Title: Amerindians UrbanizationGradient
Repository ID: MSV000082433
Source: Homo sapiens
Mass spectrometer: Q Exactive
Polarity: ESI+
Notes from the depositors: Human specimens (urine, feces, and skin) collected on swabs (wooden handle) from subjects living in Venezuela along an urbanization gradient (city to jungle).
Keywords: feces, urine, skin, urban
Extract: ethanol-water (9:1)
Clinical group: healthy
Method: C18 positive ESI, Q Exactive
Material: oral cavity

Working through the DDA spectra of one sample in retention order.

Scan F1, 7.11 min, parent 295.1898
195.102 100 = C11H15O3+
183.102 95 = C10H15O3+
167.107 88 = C10H15O2+
153.091 61 = C9H13O2+
151.112 58 = C10H15O+
125.096 51
277.180 51 = C17H25O3+
295.190 49 = precursor
149.096 42 = C10H13O+
165.091 40 = C10H13O2+
209.117 36 = C12H17O3+
101.060 34 = C5H9O2+
109.101 30 = C8H13+
133.101 29
139.076 28 = C8H11O2+
111.081 28 = C7H11O+
95.086 26 = C7H11+
107.085 26 = C8H11+
125.060 25 = C7H9O2+
259.169 24 = C17H23O2+
139.112 24 = C9H15O+
93.070 23 = C7H9+
Assignment: Ion formula C17H27O4+; adduct and structure open. Confidence 0.99.

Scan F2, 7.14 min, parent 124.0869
124.087 100 = precursor
83.061 19 = C4H7N2+
82.053 18
81.045 15 = C4H5N2+
56.050 4 = C3H6N+
107.060 4 = C6H7N2+
54.034 2 = C3H4N+
96.068 2
84.045 2
95.061 1 = C5H7N2+
97.076 1 = C5H9N2+
68.050 1
Assignment: Ion formula C6H10N3+; adduct and structure open. Confidence 1.00.

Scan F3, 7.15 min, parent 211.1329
99.044 100 = C5H7O2+
85.065 96 = C5H9O+
133.101 62
113.060 60 = C6H9O2+
175.112 45 = C12H15O+
101.060 45 = C5H9O2+
193.123 28 = C12H17O2+
55.055 25 = C4H7+
105.070 23 = C8H9+
147.117 22 = C11H15+
157.101 17 = C12H13+
119.086 13 = C9H11+
81.070 13 = C6H9+
67.055 12 = C5H7+
151.112 11 = C10H15O+
83.050 10 = C5H7O+
93.070 10 = C7H9+
119.957 10
211.132 9 = precursor
129.055 8 = C6H9O3+
95.086 8 = C7H11+
125.060 8 = C7H9O2+
Assignment: Ion formula C12H19O3+; adduct and structure open. Confidence 1.00.

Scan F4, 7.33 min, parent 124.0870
124.087 100 = precursor
83.061 13 = C4H7N2+
82.053 13
81.045 12 = C4H5N2+
107.060 3 = C6H7N2+
56.050 3 = C3H6N+
54.034 2 = C3H4N+
96.068 1
84.044 1
95.061 1 = C5H7N2+
97.076 1 = C5H9N2+
68.050 1 = C4H6N+
Assignment: Ion formula C6H10N3+; adduct and structure open. Confidence 1.00.

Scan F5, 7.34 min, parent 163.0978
122.071 100 = C6H8N3+
163.098 93 = precursor
54.034 45 = C3H4N+
81.045 38 = C4H5N2+
136.087 33 = C7H10N3+
123.079 28
82.053 27
140.082 19
121.063 11 = C6H7N3+•
95.060 9 = C5H7N2+
80.037 9
97.076 5 = C5H9N2+
120.055 4 = C6H6N3+
122.096 3
68.050 3
98.071 3
121.076 3
107.086 2
137.944 2
71.939 2
138.156 2
52.963 2
Assignment: Ion formula C8H11N4+; adduct and structure open. Confidence 1.00.

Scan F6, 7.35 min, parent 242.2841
242.284 100 = precursor
57.070 33 = C4H9+
71.086 26 = C5H11+
85.101 15 = C6H13+
178.960 5
161.082 3
114.956 3
202.110 2
223.963 1
69.070 1
179.094 1
95.086 1
83.085 1
81.070 1
99.117 1
223.869 1
131.880 1
191.109 1
Assignment: Ion formula C16H36N+; adduct and structure open. Class: Organonitrogen compounds. Confidence 1.00.

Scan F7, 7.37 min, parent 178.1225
178.123 100 = precursor
119.049 46 = C8H7O+
58.066 17 = C3H8N+
137.082 10
91.054 9 = C7H7+
95.061 3
136.085 2
59.074 1
120.053 1
110.071 1
119.085 1
Assignment: Ion formula C11H16NO+; adduct and structure open. Confidence 1.00.
Structure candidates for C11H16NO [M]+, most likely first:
(3-formylphenyl)methyl-trimethylazanium, C[N+](C)(C)Cc1cccc(C=O)c1 0.18
(2-formylphenyl)methyl-trimethylazanium, C[N+](C)(C)Cc1ccccc1C=O 0.18
trimethyl(phenacyl)azanium, C[N+](C)(C)CC(=O)c1ccccc1 0.16
(4-formylphenyl)methyl-trimethylazanium, C[N+](C)(C)Cc1ccc(C=O)cc1 0.04
not listed 0.44

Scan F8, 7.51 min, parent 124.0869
124.087 100 = precursor
81.045 21 = C4H5N2+
82.053 19
83.061 17 = C4H7N2+
56.050 3 = C3H6N+
54.034 3 = C3H4N+
107.060 3 = C6H7N2+
96.068 2
95.060 2 = C5H7N2+
68.050 1 = C4H6N+
84.045 1
97.076 1 = C5H9N2+
Assignment: Ion formula C6H10N3+; adduct and structure open. Confidence 1.00.

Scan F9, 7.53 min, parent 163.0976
122.071 100 = C6H8N3+
163.098 87 = precursor
54.034 61 = C3H4N+
81.045 45 = C4H5N2+
82.053 37
136.087 35 = C7H10N3+
123.079 28
140.082 18
121.064 12 = C6H7N3+•
80.037 9
95.061 9 = C5H7N2+
97.076 7 = C5H9N2+
98.071 5 = C4H8N3+
121.076 4 = C7H9N2+
120.056 4
68.050 3
79.029 3
146.071 2
122.096 2
99.055 1
105.045 1
107.061 1
Assignment: Ion formula C8H11N4+; adduct and structure open. Confidence 1.00.

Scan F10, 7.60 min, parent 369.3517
369.352 100 = precursor
147.117 69 = C11H15+
161.133 51 = C12H17+
95.086 46 = C7H11+
109.101 43 = C8H13+
135.117 41 = C10H15+
81.070 36 = C6H9+
175.148 24 = C13H19+
123.117 21 = C9H15+
149.133 19 = C11H17+
83.086 19 = C6H11+
133.101 16
121.101 16
107.086 16 = C8H11+
215.180 15 = C16H23+
97.101 15 = C7H13+
119.086 14 = C9H11+
57.070 14 = C4H9+
93.070 13 = C7H9+
69.070 12 = C5H9+
243.211 12 = C18H27+
111.117 12 = C8H15+
Assignment: Ion formula C27H45+; adduct and structure open. Confidence 1.00.

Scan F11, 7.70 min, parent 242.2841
242.284 100 = precursor
57.070 36 = C4H9+
71.086 28 = C5H11+
85.101 17 = C6H13+
178.960 7
114.956 4
132.967 2
159.969 2
177.980 2
201.975 2
131.975 1
196.970 1
99.117 1
149.985 1
148.977 1
69.070 1
176.959 1
177.961 1
58.074 1
130.159 1
115.979 1
Assignment: Ion formula C16H36N+; adduct and structure open. Class: Organonitrogen compounds. Confidence 1.00.

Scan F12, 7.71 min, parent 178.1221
178.123 100 = precursor
119.049 48 = C8H7O+
58.066 18 = C3H8N+
91.054 11 = C7H7+
155.975 10
128.951 10
146.961 8
111.968 6
155.933 3
129.979 3
169.977 2
88.968 2
55.935 2
113.964 2
137.964 2
141.959 2
132.959 2
96.938 2
59.073 1
153.937 1
126.972 1
102.948 1
Assignment: Ion formula C11H16NO+; adduct and structure open. Confidence 1.00.
Structure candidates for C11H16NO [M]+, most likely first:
(2-formylphenyl)methyl-trimethylazanium, C[N+](C)(C)Cc1ccccc1C=O 0.28
trimethyl(phenacyl)azanium, C[N+](C)(C)CC(=O)c1ccccc1 0.17
(3-formylphenyl)methyl-trimethylazanium, C[N+](C)(C)Cc1cccc(C=O)c1 0.11
(4-formylphenyl)methyl-trimethylazanium, C[N+](C)(C)Cc1ccc(C=O)cc1 0.07
not listed 0.37

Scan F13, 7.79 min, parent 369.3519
369.352 100 = precursor
147.117 71 = C11H15+
161.133 56 = C12H17+
135.117 42 = C10H15+
95.086 42 = C7H11+
109.101 39 = C8H13+
81.070 38 = C6H9+
124.087 32
83.086 24 = C6H11+
175.148 23 = C13H19+
149.133 21 = C11H17+
107.086 19 = C8H11+
215.180 18 = C16H23+
121.101 18
133.101 16
123.117 16 = C9H15+
97.101 14 = C7H13+
71.086 14 = C5H11+
93.070 13 = C7H9+
69.070 13 = C5H9+
119.086 11 = C9H11+
57.070 11 = C4H9+
Assignment: Ion formula C27H45+; adduct and structure open. Confidence 1.00.

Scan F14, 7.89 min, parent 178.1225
178.123 100 = precursor
119.049 48 = C8H7O+
58.066 20 = C3H8N+
91.054 11 = C7H7+
131.974 7
155.975 7
128.951 6
146.962 4
149.985 3
113.964 2
59.073 2
141.959 2
115.979 2
55.935 1
149.023 1
159.969 1
120.053 1
102.948 1
88.969 1
137.964 1
96.938 1
88.022 1
Assignment: Ion formula C11H16NO+; adduct and structure open. Confidence 0.99.
Structure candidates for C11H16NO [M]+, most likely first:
(2-formylphenyl)methyl-trimethylazanium, C[N+](C)(C)Cc1ccccc1C=O 0.30
(3-formylphenyl)methyl-trimethylazanium, C[N+](C)(C)Cc1cccc(C=O)c1 0.27
trimethyl(phenacyl)azanium, C[N+](C)(C)CC(=O)c1ccccc1 0.10
(4-formylphenyl)methyl-trimethylazanium, C[N+](C)(C)Cc1ccc(C=O)cc1 0.08
not listed 0.25

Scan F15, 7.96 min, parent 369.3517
369.352 100 = precursor
147.117 72 = C11H15+
161.133 65 = C12H17+
95.086 53 = C7H11+
109.101 48 = C8H13+
135.117 38 = C10H15+
81.070 35 = C6H9+
83.086 30 = C6H11+
133.101 25
123.117 23 = C9H15+
149.133 21 = C11H17+
69.070 19 = C5H9+
175.149 18 = C13H19+
107.086 18 = C8H11+
119.086 18 = C9H11+
215.180 17 = C16H23+
93.070 17 = C7H9+
121.101 16
97.101 16 = C7H13+
71.086 15 = C5H11+
259.242 8 = C19H31+
243.210 8 = C18H27+
Assignment: Ion formula C27H45+; adduct and structure open. Confidence 1.00.

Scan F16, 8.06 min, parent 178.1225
178.123 100 = precursor
119.049 47 = C8H7O+
58.066 20 = C3H8N+
131.974 16
91.054 11 = C7H7+
149.985 7
113.964 5
128.951 3
115.979 3
159.969 3
146.961 3
155.975 2
149.023 2
59.073 2
88.022 1
90.948 1
141.959 1
135.945 1
133.990 1
120.052 1
88.969 1
118.086 1
Assignment: Ion formula C11H16NO+; adduct and structure open. Confidence 0.99.
Structure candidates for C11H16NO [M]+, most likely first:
(2-formylphenyl)methyl-trimethylazanium, C[N+](C)(C)Cc1ccccc1C=O 0.30
(3-formylphenyl)methyl-trimethylazanium, C[N+](C)(C)Cc1cccc(C=O)c1 0.27
trimethyl(phenacyl)azanium, C[N+](C)(C)CC(=O)c1ccccc1 0.10
(4-formylphenyl)methyl-trimethylazanium, C[N+](C)(C)Cc1ccc(C=O)cc1 0.08
not listed 0.25

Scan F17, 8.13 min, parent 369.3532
369.351 100 = precursor
147.117 58 = C11H15+
161.133 55 = C12H17+
135.117 39 = C10H15+
109.102 38 = C8H13+
81.070 26 = C6H9+
175.148 25 = C13H19+
95.086 24 = C7H11+
83.086 19 = C6H11+
121.101 17
123.117 16 = C9H15+
149.133 15 = C11H17+
69.070 14 = C5H9+
71.086 13 = C5H11+
93.070 8 = C7H9+
57.071 8 = C4H9+
97.101 8 = C7H13+
107.085 7 = C8H11+
257.226 7 = C19H29+
67.055 7 = C5H7+
133.102 6
217.196 6 = C16H25+
Assignment: Ion formula C27H45+; adduct and structure open. Class: Steroids and steroid derivatives. Confidence 1.00.

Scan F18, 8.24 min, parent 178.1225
178.123 100 = precursor
119.049 48 = C8H7O+
58.066 18 = C3H8N+
131.974 18
91.054 11 = C7H7+
149.985 9
128.951 5
113.964 5
115.980 4
159.969 4
146.961 3
149.023 3
155.975 2
141.959 2
172.952 2
90.948 2
120.052 2
133.990 2
135.945 2
88.022 2
55.935 2
59.073 2
Assignment: Ion formula C11H16NO+; adduct and structure open. May be an in-source fragment. Confidence 0.99.

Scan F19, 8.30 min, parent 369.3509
369.352 100 = precursor
147.117 73 = C11H15+
161.133 50 = C12H17+
109.101 45 = C8H13+
135.117 45 = C10H15+
95.086 34 = C7H11+
81.070 26 = C6H9+
175.148 23 = C13H19+
121.101 23
149.132 22 = C11H17+
107.085 18 = C8H11+
83.086 17 = C6H11+
123.117 16 = C9H15+
243.211 16 = C18H27+
111.117 15 = C8H15+
97.101 15 = C7H13+
133.101 10
69.070 9 = C5H9+
71.086 9 = C5H11+
215.180 9 = C16H23+
57.070 8 = C4H9+
189.164 7 = C14H21+
Assignment: Ion formula C27H45+; adduct and structure open. Class: Steroids and steroid derivatives. Confidence 1.00.

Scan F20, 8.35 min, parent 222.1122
222.113 100 = precursor
178.123 53 = C11H16NO+
119.049 52 = C8H7O+
58.066 45 = C3H8N+
198.019 16
91.054 13 = C7H7+
200.017 13
135.044 13 = C8H7O2+
163.039 12 = C9H7O3+
111.968 9
149.023 8 = C8H5O3+
199.997 7
157.973 5
59.074 4
139.963 3
176.981 3
153.980 3
198.978 3
90.977 3
175.963 2
84.960 2
199.022 2
Assignment: Ion formula C12H16NO3+; adduct and structure open. Confidence 1.00.
Structure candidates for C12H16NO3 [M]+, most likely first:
C[N+](C)(C)CC(=O)c1ccc(C(=O)O)cc1 (in silico) 0.10
C[N+](C)(C)C(C(=O)O)C(=O)c1ccccc1 (in silico) 0.10
not listed 0.80

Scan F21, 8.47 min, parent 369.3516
369.352 100 = precursor
147.117 59 = C11H15+
161.132 42 = C12H17+
109.101 37 = C8H13+
135.117 34 = C10H15+
81.070 34 = C6H9+
95.086 32 = C7H11+
175.149 28 = C13H19+
121.101 11
189.164 11 = C14H21+
123.117 10 = C9H15+
111.117 10 = C8H15+
69.070 9 = C5H9+
83.086 9 = C6H11+
107.085 9 = C8H11+
215.179 8 = C16H23+
203.180 8 = C15H23+
149.133 8 = C11H17+
97.101 7 = C7H13+
71.086 7 = C5H11+
243.210 7 = C18H27+
57.070 7 = C4H9+
Assignment: Ion formula C27H45+; adduct and structure open. Confidence 1.00.

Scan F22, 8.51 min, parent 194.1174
194.117 100 = precursor
135.044 45 = C8H7O2+
138.066 33
135.117 28 = C10H15+
135.081 25 = C9H11O+
149.060 24 = C9H9O2+
105.070 14 = C8H9+
107.086 14 = C8H11+
58.066 9 = C3H8N+
163.040 9
95.086 8 = C7H11+
122.019 8
133.102 8
81.070 8 = C6H9+
93.070 7 = C7H9+
109.065 7 = C7H9O+
133.064 7 = C9H9O+
147.117 7
95.049 6 = C6H7O+
59.082 6
109.959 6
87.983 5
Assignment: Ion formula C11H16NO2+; adduct and structure open. Confidence 0.98.

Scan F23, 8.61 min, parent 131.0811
85.076 100 = C4H9N2+
131.081 73 = precursor
90.055 44 = C3H8NO2+
114.055 27 = C5H8NO2+
72.937 26
86.060 21 = C4H8NO+
125.961 21
107.950 18
122.019 16
121.966 15
62.930 15
71.930 8
90.948 8
85.029 8 = C4H5O2+
89.940 7
71.049 6 = C4H7O+
113.964 6
103.054 6
99.003 5
72.045 5 = C3H6NO+
86.097 5
88.004 5
Assignment: Ion formula C5H11N2O2+; adduct and structure open. Confidence 0.96.

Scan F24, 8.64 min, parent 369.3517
369.352 100 = precursor
147.117 65 = C11H15+
161.133 59 = C12H17+
135.117 46 = C10H15+
95.086 45 = C7H11+
109.101 42 = C8H13+
81.070 31 = C6H9+
175.148 26 = C13H19+
83.086 25 = C6H11+
149.133 24 = C11H17+
121.101 19
133.101 18
123.117 16 = C9H15+
97.101 16 = C7H13+
93.070 15 = C7H9+
71.086 15 = C5H11+
119.086 15 = C9H11+
215.179 14 = C16H23+
105.070 14 = C8H9+
107.086 14 = C8H11+
57.070 13 = C4H9+
69.070 12 = C5H9+
Assignment: Ion formula C27H45+; adduct and structure open. Confidence 1.00.

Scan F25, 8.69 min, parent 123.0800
95.049 100 = C6H7O+
81.070 73 = C6H9+
82.053 72
79.054 45 = C6H7+
67.055 35 = C5H7+
95.086 32 = C7H11+
123.080 32
96.044 23
72.938 9
105.070 7 = C8H9+
105.033 6
55.055 5 = C4H7+
75.043 4
86.012 3
Assignment: Ion formula C8H11O+; adduct and structure open. Confidence 0.98.
